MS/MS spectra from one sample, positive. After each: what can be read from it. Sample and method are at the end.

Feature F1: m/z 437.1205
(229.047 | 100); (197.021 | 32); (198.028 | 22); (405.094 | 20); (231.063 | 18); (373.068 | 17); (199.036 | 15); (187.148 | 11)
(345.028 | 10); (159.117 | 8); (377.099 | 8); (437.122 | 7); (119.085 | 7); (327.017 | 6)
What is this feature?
Likely formula C22H22O8 ([M+Na]+, ion C22H22NaO8+). (p = 0.94). RT 261 s.
Annotated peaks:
- 119.085 C9H11+
- 159.117 C12H15+
- 187.148 C14H19+
- 197.021 C10H6NaO3+
- 198.028 C10H7NaO3+•
- 199.036 C10H8NaO3+
- 229.047 C11H10NaO4+
- 231.063 C11H12NaO4+
- 377.099 C20H18NaO6+ (loss of C2H4O2)
- 405.094 C21H18NaO7+ (loss of CH4O)
- 437.122 C22H22NaO8+ precursor

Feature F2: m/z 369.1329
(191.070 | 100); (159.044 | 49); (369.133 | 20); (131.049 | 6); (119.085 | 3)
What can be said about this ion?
Likely formula C21H20O6 ([M+H]+, ion C21H21O6+). (p = 0.72). RT 281 s.
Annotated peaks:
- 131.049 C9H7O+
- 159.044 C10H7O2+
- 191.070 C11H11O3+ (loss of C10H10O3)
- 369.133 C21H21O6+ precursor

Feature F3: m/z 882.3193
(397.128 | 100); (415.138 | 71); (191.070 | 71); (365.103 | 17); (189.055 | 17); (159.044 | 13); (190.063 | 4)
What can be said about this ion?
Unknown. RT 265 s.

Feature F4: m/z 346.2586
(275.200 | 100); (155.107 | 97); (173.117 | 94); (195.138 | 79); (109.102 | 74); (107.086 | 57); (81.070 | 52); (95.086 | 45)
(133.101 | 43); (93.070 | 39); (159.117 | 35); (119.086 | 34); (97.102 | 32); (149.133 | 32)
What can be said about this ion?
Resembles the [M+NH4]+ spectrum of FA 18:1;O3 (m/z 348.2744); the precursor differs by -H2. (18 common, 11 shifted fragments) That gives C18H32O5 ([M+NH4]+). Treat the relationship as a lead only. RT 254 s.
Annotated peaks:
- 107.086 C8H11+
- 109.102 C8H13+
- 119.086 C9H11+
- 133.101 C10H13+
- 149.133 C11H17+ (loss of C7H19NO5)
- 155.107 C9H15O2+ (loss of C9H21NO3)
- 159.117 C12H15+ (loss of C6H21NO5)
- 173.117 C9H17O3+ (loss of C9H19NO2)
- 275.200 C18H27O2+ (loss of H9NO3)

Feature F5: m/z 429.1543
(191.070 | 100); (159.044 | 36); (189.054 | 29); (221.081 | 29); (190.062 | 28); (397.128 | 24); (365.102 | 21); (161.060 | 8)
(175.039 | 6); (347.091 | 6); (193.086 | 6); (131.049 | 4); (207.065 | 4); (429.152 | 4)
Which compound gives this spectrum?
Likely formula C23H24O8 ([M+H]+, ion C23H25O8+). (p = 0.88). RT 289 s.
Structure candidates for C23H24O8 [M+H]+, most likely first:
- COC(=O)C=Cc1ccc(OCOc2ccc(C=CC(=O)OC)cc2OC)c(OC)c1 18%
- COC(=O)C=Cc1cc(OC)c2c(c1)C(C(=O)OC)C(c1ccc(OC)c(OC)c1)O2 7%
- something else 75%
Annotated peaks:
- 131.049 C9H7O+
- 159.044 C10H7O2+
- 161.060 C10H9O2+
- 175.039 C10H7O3+
- 189.054 C11H9O3+
- 190.062 C11H10O3+•
- 191.070 C11H11O3+
- 193.086 C11H13O3+
- 221.081 C12H13O4+
- 347.091 C21H15O5+ (loss of C2H10O3)
- 365.102 C21H17O6+ (loss of C2H8O2)
- 397.128 C22H21O7+ (loss of CH4O)
- 429.152 C23H25O8+ precursor

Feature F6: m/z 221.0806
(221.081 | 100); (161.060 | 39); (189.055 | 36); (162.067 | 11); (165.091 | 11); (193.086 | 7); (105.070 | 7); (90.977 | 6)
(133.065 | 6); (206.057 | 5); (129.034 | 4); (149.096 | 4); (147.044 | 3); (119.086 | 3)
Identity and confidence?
Composition C12H13O4+; not identified further. (p = 1.00). RT 280 s.
Annotated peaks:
- 105.070 C8H9+ (loss of C4H4O4)
- 119.086 C9H11+ (loss of C3H2O4)
- 129.034 C9H5O+ (loss of C3H8O3)
- 133.065 C9H9O+ (loss of C3H4O3)
- 147.044 C9H7O2+ (loss of C3H6O2)
- 149.096 C10H13O+ (loss of C2O3)
- 161.060 C10H9O2+ (loss of C2H4O2)
- 162.067 C10H10O2+•
- 165.091 C10H13O2+ (loss of C2O2)
- 189.055 C11H9O3+ (loss of CH4O)
- 193.086 C11H13O3+ (loss of CO)
- 206.057 C11H10O4+•
- 221.081 C12H13O4+ precursor

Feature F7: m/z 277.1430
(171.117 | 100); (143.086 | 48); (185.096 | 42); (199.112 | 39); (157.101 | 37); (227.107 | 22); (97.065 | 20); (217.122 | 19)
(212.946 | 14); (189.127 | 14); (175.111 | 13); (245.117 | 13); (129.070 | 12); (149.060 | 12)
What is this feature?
Composition C16H21O4+; not identified further. (p = 1.00). RT 288 s.
Annotated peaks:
- 97.065 C6H9O+ (loss of C10H12O3)
- 129.070 C10H9+ (loss of C6H12O4)
- 143.086 C11H11+ (loss of C5H10O4)
- 149.060 C9H9O2+ (loss of C7H12O2)
- 157.101 C12H13+ (loss of C4H8O4)
- 171.117 C13H15+ (loss of C3H6O4)
- 175.111 C12H15O+ (loss of C4H6O3)
- 185.096 C13H13O+ (loss of C3H8O3)
- 189.127 C13H17O+ (loss of C3H4O3)
- 199.112 C14H15O+ (loss of C2H6O3)
- 217.122 C14H17O2+ (loss of C2H4O2)
- 227.107 C15H15O2+ (loss of CH6O2)
- 245.117 C15H17O3+ (loss of CH4O)

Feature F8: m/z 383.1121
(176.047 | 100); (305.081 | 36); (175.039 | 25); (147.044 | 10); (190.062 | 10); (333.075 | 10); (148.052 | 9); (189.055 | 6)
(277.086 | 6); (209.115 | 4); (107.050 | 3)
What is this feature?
Likely formula C21H18O7 ([M+H]+, ion C21H19O7+). (p = 0.74). RT 258 s.
Annotated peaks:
- 147.044 C9H7O2+
- 175.039 C10H7O3+
- 176.047 C10H8O3+•
- 189.055 C11H9O3+ (loss of C10H10O4)
- 277.086 C18H13O3+ (loss of C3H6O4)
- 305.081 C19H13O4+ (loss of C2H6O3)
- 333.075 C20H13O5+ (loss of CH6O2)

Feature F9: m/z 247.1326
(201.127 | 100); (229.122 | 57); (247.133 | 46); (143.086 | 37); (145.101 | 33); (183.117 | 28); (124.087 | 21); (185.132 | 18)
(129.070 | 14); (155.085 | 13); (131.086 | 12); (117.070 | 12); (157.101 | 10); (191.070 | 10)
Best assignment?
Composition C15H19O3+; not identified further. (p = 1.00). RT 280 s.
Annotated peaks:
- 117.070 C9H9+ (loss of C6H10O3)
- 129.070 C10H9+ (loss of C5H10O3)
- 131.086 C10H11+ (loss of C5H8O3)
- 143.086 C11H11+ (loss of C4H8O3)
- 145.101 C11H13+ (loss of C4H6O3)
- 155.085 C12H11+ (loss of C3H8O3)
- 157.101 C12H13+ (loss of C3H6O3)
- 183.117 C14H15+ (loss of CH2O2 + H2O)
- 185.132 C14H17+ (loss of CH2O3)
- 191.070 C11H11O3+ (loss of C4H8)
- 201.127 C14H17O+ (loss of CH2O2)
- 229.122 C15H17O2+ (loss of H2O)
- 247.133 C15H19O3+ precursor

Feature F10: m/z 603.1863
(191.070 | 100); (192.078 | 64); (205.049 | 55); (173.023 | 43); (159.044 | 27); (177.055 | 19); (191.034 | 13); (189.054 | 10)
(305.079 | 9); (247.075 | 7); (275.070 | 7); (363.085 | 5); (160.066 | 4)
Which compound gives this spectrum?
Unknown. RT 289 s.

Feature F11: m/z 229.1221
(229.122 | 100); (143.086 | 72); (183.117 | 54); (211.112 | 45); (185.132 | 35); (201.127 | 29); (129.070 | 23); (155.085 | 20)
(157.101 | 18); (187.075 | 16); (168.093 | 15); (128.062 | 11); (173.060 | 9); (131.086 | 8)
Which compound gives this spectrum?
Composition C15H17O2+; not identified further. (p = 1.00). RT 280 s.
Annotated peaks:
- 128.062 C10H8+•
- 129.070 C10H9+ (loss of C5H8O2)
- 131.086 C10H11+ (loss of C5H6O2)
- 143.086 C11H11+ (loss of C4H6O2)
- 155.085 C12H11+ (loss of C3H6O2)
- 157.101 C12H13+ (loss of C3H4O2)
- 168.093 C13H12+•
- 173.060 C11H9O2+ (loss of C4H8)
- 183.117 C14H15+ (loss of CH2O2)
- 185.132 C14H17+ (loss of CO2)
- 187.075 C12H11O2+ (loss of C3H6)
- 201.127 C14H17O+ (loss of CO)
- 211.112 C15H15O+ (loss of H2O)
- 229.122 C15H17O2+ precursor

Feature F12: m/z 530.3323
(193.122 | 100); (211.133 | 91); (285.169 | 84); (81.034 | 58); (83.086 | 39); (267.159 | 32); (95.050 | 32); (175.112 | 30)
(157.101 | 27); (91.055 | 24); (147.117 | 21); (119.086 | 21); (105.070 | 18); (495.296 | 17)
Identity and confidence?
Likely formula C27H44O9 ([M+NH4]+, ion C27H48NO9+). (p = 0.96). RT 283 s.
Annotated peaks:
- 81.034 C5H5O+
- 83.086 C6H11+
- 91.055 C7H7+
- 95.050 C6H7O+
- 105.070 C8H9+
- 119.086 C9H11+
- 147.117 C11H15+
- 157.101 C12H13+
- 175.112 C12H15O+
- 193.122 C12H17O2+
- 211.133 C12H19O3+
- 267.159 C15H23O4+
- 285.169 C15H25O5+
- 495.296 C27H43O8+ (loss of H2O + NH3)

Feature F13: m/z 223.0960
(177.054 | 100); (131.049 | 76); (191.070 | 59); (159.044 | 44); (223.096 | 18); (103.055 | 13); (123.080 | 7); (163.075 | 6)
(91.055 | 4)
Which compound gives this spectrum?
Composition C12H15O4+; not identified further. (p = 1.00). RT 266 s.
Annotated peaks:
- 103.055 C8H7+ (loss of C4H8O4)
- 123.080 C8H11O+ (loss of C4H4O3)
- 131.049 C9H7O+ (loss of C3H8O3)
- 159.044 C10H7O2+ (loss of C2H8O2)
- 163.075 C10H11O2+ (loss of C2H4O2)
- 177.054 C10H9O3+ (loss of C2H6O)
- 191.070 C11H11O3+ (loss of CH4O)
- 223.096 C12H15O4+ precursor

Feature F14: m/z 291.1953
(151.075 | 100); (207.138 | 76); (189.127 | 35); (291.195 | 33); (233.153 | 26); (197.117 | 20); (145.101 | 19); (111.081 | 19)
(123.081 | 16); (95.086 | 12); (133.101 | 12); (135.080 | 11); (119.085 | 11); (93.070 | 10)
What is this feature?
Composition C18H27O3+; not identified further. (p = 0.99). RT 280 s.
Annotated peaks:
- 93.070 C7H9+ (loss of C11H18O3)
- 95.086 C7H11+ (loss of C11H16O3)
- 111.081 C7H11O+ (loss of C11H16O2)
- 119.085 C9H11+ (loss of C9H16O3)
- 123.081 C8H11O+ (loss of C10H16O2)
- 133.101 C10H13+ (loss of C8H14O3)
- 135.080 C9H11O+ (loss of C9H16O2)
- 145.101 C11H13+ (loss of C7H14O3)
- 151.075 C9H11O2+ (loss of C9H16O)
- 189.127 C13H17O+ (loss of C5H10O2)
- 197.117 C11H17O3+ (loss of C7H10)
- 207.138 C13H19O2+ (loss of C5H8O)
- 233.153 C15H21O2+ (loss of C3H6O)
- 291.195 C18H27O3+ precursor

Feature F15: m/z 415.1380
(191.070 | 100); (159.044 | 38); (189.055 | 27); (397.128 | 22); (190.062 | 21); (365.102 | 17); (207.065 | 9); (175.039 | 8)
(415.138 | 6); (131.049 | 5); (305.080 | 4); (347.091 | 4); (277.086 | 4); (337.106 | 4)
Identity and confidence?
Composition C22H23O8+; not identified further. (p = 1.00). RT 286 s.
Annotated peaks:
- 131.049 C9H7O+
- 159.044 C10H7O2+
- 175.039 C10H7O3+
- 189.055 C11H9O3+
- 190.062 C11H10O3+•
- 191.070 C11H11O3+
- 207.065 C11H11O4+
- 305.080 C19H13O4+ (loss of C3H10O4)
- 347.091 C21H15O5+ (loss of CH8O3)
- 365.102 C21H17O6+ (loss of CH6O2)
- 397.128 C22H21O7+ (loss of H2O)
- 415.138 C22H23O8+ precursor

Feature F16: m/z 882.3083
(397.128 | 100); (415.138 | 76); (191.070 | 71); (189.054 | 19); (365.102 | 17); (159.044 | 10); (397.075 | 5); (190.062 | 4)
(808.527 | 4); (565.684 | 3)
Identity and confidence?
Unassigned. RT 262 s.

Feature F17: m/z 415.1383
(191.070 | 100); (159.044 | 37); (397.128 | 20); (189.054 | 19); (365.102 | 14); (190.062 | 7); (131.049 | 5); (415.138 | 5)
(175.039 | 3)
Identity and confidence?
Composition C22H23O8+; not identified further. (p = 1.00). RT 261 s.
Annotated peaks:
- 131.049 C9H7O+
- 159.044 C10H7O2+
- 189.054 C11H9O3+
- 191.070 C11H11O3+
- 365.102 C21H17O6+ (loss of CH6O2)
- 397.128 C22H21O7+ (loss of H2O)
- 415.138 C22H23O8+ precursor

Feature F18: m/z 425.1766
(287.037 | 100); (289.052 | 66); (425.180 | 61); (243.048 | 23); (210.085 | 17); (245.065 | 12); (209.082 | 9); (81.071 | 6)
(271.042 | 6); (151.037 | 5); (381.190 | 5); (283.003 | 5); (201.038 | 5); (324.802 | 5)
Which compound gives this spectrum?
Likely formula C19H30O9 ([M+Na]+, ion C19H30NaO9+). (p = 0.94). RT 256 s.
Structure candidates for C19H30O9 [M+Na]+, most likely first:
- C=CC(C)(CCC=C(C)C)OC1OC(COC(=O)CC(=O)O)C(O)C(O)C1O 49%
- CC(C)=CCCC(C)=CCOC1OC(COC(=O)CC(=O)O)C(O)C(O)C1O 18%
- something else 33%
Annotated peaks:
- 81.071 C6H9+
- 151.037 C6H8NaO3+
- 209.082 C11H13O4+
- 243.048 C8H12NaO7+ (loss of C11H18O2)
- 271.042 C9H12NaO8+ (loss of C10H18O)
- 287.037 C9H12NaO9+ (loss of C10H18)
- 289.052 C9H14NaO9+ (loss of C10H16)
- 425.180 C19H30NaO9+ precursor

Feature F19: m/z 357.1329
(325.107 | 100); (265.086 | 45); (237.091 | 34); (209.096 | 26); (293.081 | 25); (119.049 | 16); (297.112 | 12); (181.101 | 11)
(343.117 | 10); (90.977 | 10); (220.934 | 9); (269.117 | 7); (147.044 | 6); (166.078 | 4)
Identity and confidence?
Likely formula C20H20O6 ([M+H]+, ion C20H21O6+). (p = 0.86). RT 276 s.
Annotated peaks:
- 119.049 C8H7O+
- 147.044 C9H7O2+
- 181.101 C14H13+ (loss of C6H8O6)
- 209.096 C15H13O+ (loss of C5H8O5)
- 237.091 C16H13O2+ (loss of C4H8O4)
- 265.086 C17H13O3+ (loss of C3H8O3)
- 269.117 C17H17O3+ (loss of C3H4O3)
- 293.081 C18H13O4+ (loss of C2H8O2)
- 297.112 C18H17O4+ (loss of C2H4O2)
- 325.107 C19H17O5+ (loss of CH4O)
- 343.117 C19H19O6+ (loss of CH2)

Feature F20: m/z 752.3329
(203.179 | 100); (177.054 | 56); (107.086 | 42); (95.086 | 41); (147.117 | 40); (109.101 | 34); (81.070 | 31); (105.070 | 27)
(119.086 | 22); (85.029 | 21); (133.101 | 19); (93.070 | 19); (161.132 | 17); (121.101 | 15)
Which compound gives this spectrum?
Likely formula C33H50O18 ([M+NH4]+, ion C33H54NO18+). (p = 0.90). RT 260 s.
Annotated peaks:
- 81.070 C6H9+
- 85.029 C4H5O2+
- 93.070 C7H9+
- 95.086 C7H11+
- 105.070 C8H9+
- 107.086 C8H11+
- 109.101 C8H13+
- 119.086 C9H11+
- 121.101 C9H13+
- 133.101 C10H13+
- 147.117 C11H15+
- 161.132 C12H17+
- 177.054 C10H9O3+
- 203.179 C15H23+

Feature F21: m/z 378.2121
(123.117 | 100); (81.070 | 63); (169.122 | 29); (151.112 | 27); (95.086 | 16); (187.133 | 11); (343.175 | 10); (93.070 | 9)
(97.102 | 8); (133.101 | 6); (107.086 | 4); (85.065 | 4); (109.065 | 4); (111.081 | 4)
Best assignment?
Likely formula C17H28O8 ([M+NH4]+, ion C17H32NO8+). (p = 0.94). RT 255 s.
Annotated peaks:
- 81.070 C6H9+
- 93.070 C7H9+
- 95.086 C7H11+
- 97.102 C7H13+
- 107.086 C8H11+
- 123.117 C9H15+
- 133.101 C10H13+
- 151.112 C10H15O+
- 169.122 C10H17O2+
- 187.133 C10H19O3+ (loss of C7H13NO5)
- 343.175 C17H27O7+ (loss of H2O + NH3)

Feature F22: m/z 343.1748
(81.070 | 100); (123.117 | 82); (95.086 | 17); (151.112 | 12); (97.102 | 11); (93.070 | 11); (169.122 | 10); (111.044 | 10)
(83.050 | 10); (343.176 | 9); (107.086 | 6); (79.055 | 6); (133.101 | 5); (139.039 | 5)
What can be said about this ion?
Composition C17H27O7+; not identified further. (p = 0.92). RT 256 s.
Annotated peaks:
- 79.055 C6H7+
- 81.070 C6H9+
- 83.050 C5H7O+
- 93.070 C7H9+
- 95.086 C7H11+
- 97.102 C7H13+
- 107.086 C8H11+
- 111.044 C6H7O2+
- 123.117 C9H15+
- 133.101 C10H13+
- 139.039 C7H7O3+
- 151.112 C10H15O+ (loss of C7H12O6)
- 169.122 C10H17O2+ (loss of C7H10O5)
- 343.176 C17H27O7+ precursor

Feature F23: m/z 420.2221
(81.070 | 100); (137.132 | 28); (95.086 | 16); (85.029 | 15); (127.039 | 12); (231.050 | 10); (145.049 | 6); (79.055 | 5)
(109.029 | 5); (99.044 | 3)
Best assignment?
Likely formula C19H30O9 ([M+NH4]+, ion C19H34NO9+). (p = 0.98). RT 255 s.
Structure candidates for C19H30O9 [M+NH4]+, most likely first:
- C=CC(C)(CCC=C(C)C)OC1OC(COC(=O)CC(=O)O)C(O)C(O)C1O 44%
- CC(C)=CCCC(C)=CCOC1OC(COC(=O)CC(=O)O)C(O)C(O)C1O 33%
- something else 23%
Annotated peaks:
- 79.055 C6H7+
- 81.070 C6H9+
- 85.029 C4H5O2+
- 95.086 C7H11+
- 109.029 C6H5O2+
- 127.039 C6H7O3+
- 137.132 C10H17+
- 145.049 C6H9O4+
- 231.050 C9H11O7+ (loss of C10H23NO2)

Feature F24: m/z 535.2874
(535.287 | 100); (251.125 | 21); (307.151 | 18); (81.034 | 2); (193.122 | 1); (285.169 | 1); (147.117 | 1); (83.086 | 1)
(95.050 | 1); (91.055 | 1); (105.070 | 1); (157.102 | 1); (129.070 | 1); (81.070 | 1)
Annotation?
Likely formula C27H44O9 ([M+Na]+, ion C27H44NaO9+). (p = 0.99). RT 282 s.
Annotated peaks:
- 81.034 C5H5O+
- 83.086 C6H11+
- 91.055 C7H7+
- 95.050 C6H7O+
- 105.070 C8H9+
- 129.070 C10H9+
- 147.117 C11H15+
- 157.102 C12H13+
- 193.122 C12H17O2+
- 251.125 C12H20NaO4+
- 285.169 C15H25O5+
- 307.151 C15H24NaO5+
- 535.287 C27H44NaO9+ precursor

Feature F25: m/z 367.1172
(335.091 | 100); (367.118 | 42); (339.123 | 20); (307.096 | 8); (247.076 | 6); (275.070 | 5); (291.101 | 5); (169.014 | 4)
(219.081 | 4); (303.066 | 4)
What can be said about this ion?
Best ion formula, uncertain: C21H19O6+. (p = 0.69). RT 269 s.
Annotated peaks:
- 169.014 C7H5O5+ (loss of C14H14O)
- 219.081 C16H11O+ (loss of C5H8O5)
- 247.076 C17H11O2+ (loss of C4H8O4)
- 275.070 C18H11O3+ (loss of C3H8O3)
- 291.101 C19H15O3+ (loss of C2H4O3)
- 307.096 C19H15O4+ (loss of C2H4O2)
- 335.091 C20H15O5+ (loss of CH4O)
- 339.123 C20H19O5+ (loss of CO)
- 367.118 C21H19O6+ precursor

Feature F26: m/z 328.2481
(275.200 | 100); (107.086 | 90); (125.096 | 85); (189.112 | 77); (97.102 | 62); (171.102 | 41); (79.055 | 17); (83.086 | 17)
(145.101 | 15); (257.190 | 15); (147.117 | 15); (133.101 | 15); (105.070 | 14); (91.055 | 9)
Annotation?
Composition C18H34NO4+; not identified further. (p = 1.00). RT 297 s.
Annotated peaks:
- 79.055 C6H7+
- 83.086 C6H11+
- 91.055 C7H7+
- 97.102 C7H13+
- 105.070 C8H9+
- 107.086 C8H11+
- 125.096 C8H13O+
- 133.101 C10H13+ (loss of C8H21NO4)
- 145.101 C11H13+ (loss of C7H21NO4)
- 147.117 C11H15+ (loss of C7H19NO4)
- 171.102 C9H15O3+ (loss of C9H19NO)
- 189.112 C9H17O4+ (loss of C9H17N)
- 257.190 C18H25O+ (loss of H9NO3)
- 275.200 C18H27O2+ (loss of 2 H2O + NH3)

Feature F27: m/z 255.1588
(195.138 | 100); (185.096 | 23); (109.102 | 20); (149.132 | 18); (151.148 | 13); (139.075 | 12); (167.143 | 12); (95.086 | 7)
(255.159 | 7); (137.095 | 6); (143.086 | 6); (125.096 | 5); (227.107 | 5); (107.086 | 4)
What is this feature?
Composition C14H23O4+; not identified further. (p = 0.99). RT 291 s.
Annotated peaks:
- 95.086 C7H11+ (loss of C7H12O4)
- 107.086 C8H11+ (loss of C6H12O4)
- 109.102 C8H13+ (loss of C6H10O4)
- 125.096 C8H13O+ (loss of C6H10O3)
- 137.095 C9H13O+ (loss of C5H10O3)
- 139.075 C8H11O2+ (loss of C6H12O2)
- 143.086 C11H11+ (loss of C3H12O4)
- 149.132 C11H17+ (loss of C3H6O4)
- 151.148 C11H19+ (loss of C3H4O4)
- 167.143 C11H19O+ (loss of C3H4O3)
- 185.096 C13H13O+ (loss of CH10O3)
- 195.138 C12H19O2+ (loss of C2H4O2)
- 255.159 C14H23O4+ precursor

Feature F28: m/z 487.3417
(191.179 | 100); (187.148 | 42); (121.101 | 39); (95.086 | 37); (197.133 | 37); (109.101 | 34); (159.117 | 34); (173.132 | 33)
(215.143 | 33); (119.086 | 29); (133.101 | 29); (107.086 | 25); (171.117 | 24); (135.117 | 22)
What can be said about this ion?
Likely formula C30H46O5 ([M+H]+, ion C30H47O5+). (p = 0.90). RT 292 s.
Annotated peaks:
- 95.086 C7H11+
- 107.086 C8H11+
- 109.101 C8H13+
- 119.086 C9H11+
- 121.101 C9H13+
- 133.101 C10H13+
- 135.117 C10H15+
- 159.117 C12H15+
- 171.117 C13H15+
- 173.132 C13H17+
- 187.148 C14H19+
- 191.179 C14H23+
- 197.133 C15H17+
- 215.143 C15H19O+

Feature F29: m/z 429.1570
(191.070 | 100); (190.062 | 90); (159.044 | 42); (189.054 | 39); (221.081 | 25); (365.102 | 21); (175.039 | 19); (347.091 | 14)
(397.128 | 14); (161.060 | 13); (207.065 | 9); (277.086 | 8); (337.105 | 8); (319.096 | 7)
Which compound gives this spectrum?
Not annotated. RT 276 s.

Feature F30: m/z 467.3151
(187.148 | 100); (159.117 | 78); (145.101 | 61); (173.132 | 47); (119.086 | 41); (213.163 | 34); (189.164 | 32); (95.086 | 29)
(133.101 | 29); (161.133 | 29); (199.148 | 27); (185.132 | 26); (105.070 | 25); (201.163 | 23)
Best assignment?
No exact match. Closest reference: Asiatic Acid, CC1CCC2(C(=O)O)CCC3(C)C(=CCC4C5(C)CC(O)C(O)C(C)(CO)C5CCC43C)C2C1C ([M+H-H2O]+ 471.3469), shifted by -4.0313 (-H4). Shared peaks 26, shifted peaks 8. That gives C30H43O4+. Treat the relationship as a lead only. RT 261 s.
Annotated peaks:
- 95.086 C7H11+
- 105.070 C8H9+
- 119.086 C9H11+
- 133.101 C10H13+
- 145.101 C11H13+
- 159.117 C12H15+
- 161.133 C12H17+
- 173.132 C13H17+
- 185.132 C14H17+
- 187.148 C14H19+
- 189.164 C14H21+
- 199.148 C15H19+
- 201.163 C15H21+
- 213.163 C16H21+

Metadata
Organism: Stachytarpheta cayennensis
Acquired on: Q Exactive
Preparation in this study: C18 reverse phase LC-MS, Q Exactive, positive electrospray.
Material: plant
Method: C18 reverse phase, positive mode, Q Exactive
Extract: methanol-water (4:1)
Latitude and longitude as deposited: 21.63 N, 158.04 W
Data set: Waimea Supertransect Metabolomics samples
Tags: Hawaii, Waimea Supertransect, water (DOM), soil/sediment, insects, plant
